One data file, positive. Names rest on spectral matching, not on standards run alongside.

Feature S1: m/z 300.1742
strong (>30%): 222.1275 [C16H16N+ loss of C6H6] 300.1741 [C22H22N+ precursor]
medium (5-30%): 182.0962 [C13H12N+] 194.0963 [C14H12N+]
weak (<5%): 272.1421
Composition C22H22N+; not identified further. (p = 0.99). Eluted at 20.7 min.

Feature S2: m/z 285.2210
strong (>30%): 201.1273 [C14H17O+ loss of C6H12] 211.1479 [C16H19+ loss of C4H10O] 215.1792 [C16H23+ loss of C4H6O] 267.2106 [C20H27+ loss of H2O] 270.1979 [C19H26O+•] 285.2211 [C20H29O+ precursor]
medium (5-30%): 159.1166 [C12H15+] 183.1169 [C14H15+] 225.1637 [C17H21+ loss of C3H8O] 229.1582 [C16H21O+ loss of C4H8]
Composition C20H29O+; not identified further. (p = 1.00). Eluted at 20.6 min.

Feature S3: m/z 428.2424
strong (>30%): 191.1792 [C14H23+] 236.0551 [C11H10NO5+] 428.2424 [C25H34NO5+ precursor]
medium (5-30%): 206.0441 [C10H8NO4+] 238.0706 [C11H12NO5+] 258.0759 [C14H12NO4+] 272.0912 [C15H14NO4+] 378.2055 [C24H28NO3+ loss of CH6O2] 396.2157 [C24H30NO4+ loss of CH4O] 410.2322 [C25H32NO4+ loss of H2O]
Composition C25H34NO5+; not identified further. (p = 0.99). Eluted at 19.9 min.

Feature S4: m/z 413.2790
strong (>30%): 150.0912 [C9H12NO+] 276.2320 [C18H30NO+] 395.2687 [C25H35N2O2+ loss of H2O] 413.2796 [C25H37N2O3+ precursor]
medium (5-30%): 241.0975 [C14H13N2O2+] 258.1123 [C15H16NO3+] 268.1201 [C16H16N2O2+•] 269.1286 [C16H17N2O2+] 282.1357 367.2741 [C24H35N2O+ loss of CH2O2]
Ion C25H37N2O3+, likely [M+H]+ of C25H36N2O3; structure open. (p = 0.87). Eluted at 20.5 min.

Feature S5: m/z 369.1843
strong (>30%): 369.1843 [C26H25O2+ precursor]
medium (5-30%): 225.0546 263.1427 [C19H19O+] 273.1273 [C20H17O+ loss of C6H8O] 276.1142 [C19H16O2+•] 285.0905 [C20H13O2+ loss of C6H12] 291.1377 [C20H19O2+ loss of C6H6] 336.1504 [C25H20O+•] 351.1742 [C26H23O+ loss of H2O] 354.1609 [C25H22O2+•]
Tentative composition C26H25O2+. (p = 0.79). Eluted at 20.2 min.

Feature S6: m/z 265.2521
strong (>30%): 69.0696 [C5H9+] 81.0695 [C6H9+] 83.0852 [C6H11+] 95.0852 [C7H11+] 97.1008 [C7H13+] 109.1009 [C8H13+] 121.1009 [C9H13+] 135.1166 [C10H15+] 247.2418 [C18H31+ loss of H2O] 265.2523 [C18H33O+ precursor]
Lipid FA 18:1 (C18H34O2, [M+H-H2O]+), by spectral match. Class: fatty acid. Eluted at 20.7 min.

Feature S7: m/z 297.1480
strong (>30%): 265.1217 [C18H17O2+ loss of CH4O]
medium (5-30%): 122.0709 195.1166 [C15H15+] 209.0598 [C14H9O2+ loss of C5H12O] 209.1320 [C16H17+ loss of C3H4O3] 222.1040 237.1270 [C17H17O+ loss of C2H4O2] 250.0984
weak (<5%): 181.0648 [C13H9O+] 269.1543
Tentative composition C19H21O3+. (p = 0.58). Eluted at 21.0 min.

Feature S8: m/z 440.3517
strong (>30%): 440.3519 [C29H46NO2+ precursor]
medium (5-30%): 69.0696 [C5H9+] 83.0852 [C6H11+] 280.2049 [C20H26N+] 298.2163 [C20H28NO+] 408.3257 [C28H42NO+ loss of CH4O] 422.3418 [C29H44NO+ loss of H2O] 423.3493 [C29H45NO+•]
weak (<5%): 316.2271 [C20H30NO2+] 404.3293 [C29H42N+ loss of 2 H2O]
Composition C29H46NO2+; not identified further. (p = 0.93). Eluted at 21.6 min.

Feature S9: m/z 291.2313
strong (>30%): 179.1064 [C11H15O2+]
medium (5-30%): 57.0696 [C4H9+] 85.0644 [C5H9O+] 235.1687 [C15H23O2+ loss of C4H8] 249.1831 291.2333 [C19H31O2+ precursor]
weak (<5%): 149.1321 161.0959
Ion C19H31O2+, likely [M+H]+ of C19H30O2; structure open. (p = 0.97). Eluted at 20.3 min.
Structure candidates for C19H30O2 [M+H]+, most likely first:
  1-(3,5-ditert-butyl-4-hydroxyphenyl)pentan-1-one, CCCCC(=O)c1cc(C(C)(C)C)c(O)c(C(C)(C)C)c1, p=0.10
  something else, p=0.90

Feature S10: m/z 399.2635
strong (>30%): 150.0912 [C9H12NO+] 262.2161 [C17H28NO+] 381.2528 [C24H33N2O2+ loss of H2O] 399.2640 [C24H35N2O3+ precursor]
medium (5-30%): 138.0910 [C8H12NO+] 258.1124 [C15H16NO3+] 268.1201 [C16H16N2O2+•] 269.1274 [C16H17N2O2+] 282.1349 [C17H18N2O2+•] 353.2569 [C23H33N2O+ loss of CH2O2]
Ion C24H35N2O3+, likely [M+H]+ of C24H34N2O3; structure open. (p = 0.88). Eluted at 20.1 min.

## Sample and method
Source given for the study: environmental samples
Acquired on: Q Exactive
Preparation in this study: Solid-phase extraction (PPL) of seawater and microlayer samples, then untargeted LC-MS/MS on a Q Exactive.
Setting: seaspray mesocosm
Extract: solid-phase extraction (PPL)
Material: dissolved organic matter
Study: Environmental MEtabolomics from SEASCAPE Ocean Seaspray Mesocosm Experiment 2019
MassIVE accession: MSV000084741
